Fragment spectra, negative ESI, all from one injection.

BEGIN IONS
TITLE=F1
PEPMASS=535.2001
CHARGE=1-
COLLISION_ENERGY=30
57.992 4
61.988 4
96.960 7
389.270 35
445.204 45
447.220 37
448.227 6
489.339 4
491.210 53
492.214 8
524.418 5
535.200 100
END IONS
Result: Unassigned. RT 12.5 min.

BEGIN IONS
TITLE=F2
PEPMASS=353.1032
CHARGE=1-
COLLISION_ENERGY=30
56.962 1
65.003 1 C4HO-
67.966 8
83.014 3 C4H3O2-
201.093 4 C13H13O2-
216.043 6 C12H8O4-•
240.042 2 C14H8O4-•
241.122 1
243.103 4
267.103 4 C17H15O3- (C3H2O3 lost)
269.082 2 C16H13O4- (C4H4O2 lost)
284.033 16 C15H8O6-•
285.113 15
353.103 100 C20H17O6- precursor
END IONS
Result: Neutral formula C20H18O6 ([M-H]-); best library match Licoisoflavone A, SMILES CC(C)=CCc1c(O)ccc(-c2coc3cc(O)cc(O)c3c2=O)c1O. Stereochemistry is not determined. Compound class: Isoflavonoids. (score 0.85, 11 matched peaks). RT 12.5 min.

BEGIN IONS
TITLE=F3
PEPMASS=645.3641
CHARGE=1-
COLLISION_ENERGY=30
57.035 1 C3H5O-
59.014 1 C2H3O2-
71.014 2 C3H3O2-
72.993 2 C2HO3-
75.009 15 C2H3O3-
78.959 3
85.029 12 C4H5O2-
95.014 2 C5H3O2-
99.008 1 C4H3O3-
113.024 9 C5H5O3-
116.012 1
118.942 1
157.014 1 C6H5O5-
171.007 2
469.332 5 C30H45O4-
523.341 1 C33H47O5-
569.349 1 C34H49O7- (C2H4O3 lost)
645.364 100 C36H53O10- precursor
END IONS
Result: C36H53O10-; most likely C36H54O10 as [M-H]-. No structure assigned. Class: Prenol lipids. Estimated probability 0.95. RT 12.6 min.

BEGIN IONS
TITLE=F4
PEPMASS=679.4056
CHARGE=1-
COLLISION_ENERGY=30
59.014 40 C2H3O2-
71.014 24 C3H3O2-
85.029 8 C4H5O2-
89.024 20 C3H5O3-
95.014 5 C5H3O2-
101.024 25 C4H5O3-
113.024 60 C5H5O3-
119.035 35 C4H7O4-
143.035 9 C6H7O4-
161.045 53 C6H9O5-
471.348 100 C30H47O4-
472.350 15
485.363 22 C31H49O4-
513.359 23 C32H49O5-
543.370 8 C33H51O6-
561.376 5
633.399 5 C36H57O9- (CH2O2 lost)
679.409 16 C37H59O11- precursor
END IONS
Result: C37H59O11-; most likely C36H58O9 as [M+HCOO]-. No structure assigned. Class: Prenol lipids. Estimated probability 0.96. RT 12.7 min.

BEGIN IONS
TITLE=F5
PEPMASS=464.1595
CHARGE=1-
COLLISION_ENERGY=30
51.965 3
84.009 100 C3H2NO2-
90.006 2
96.960 26 HO4S-
103.048 2
361.132 22 C16H25O7S-
445.668 3
END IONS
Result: Formula only (level 4): C19H31NO10S, [M-H]-. RT 12.7 min.

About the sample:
Instrument: Thermo Scientific Q Exactive Plus
Accession: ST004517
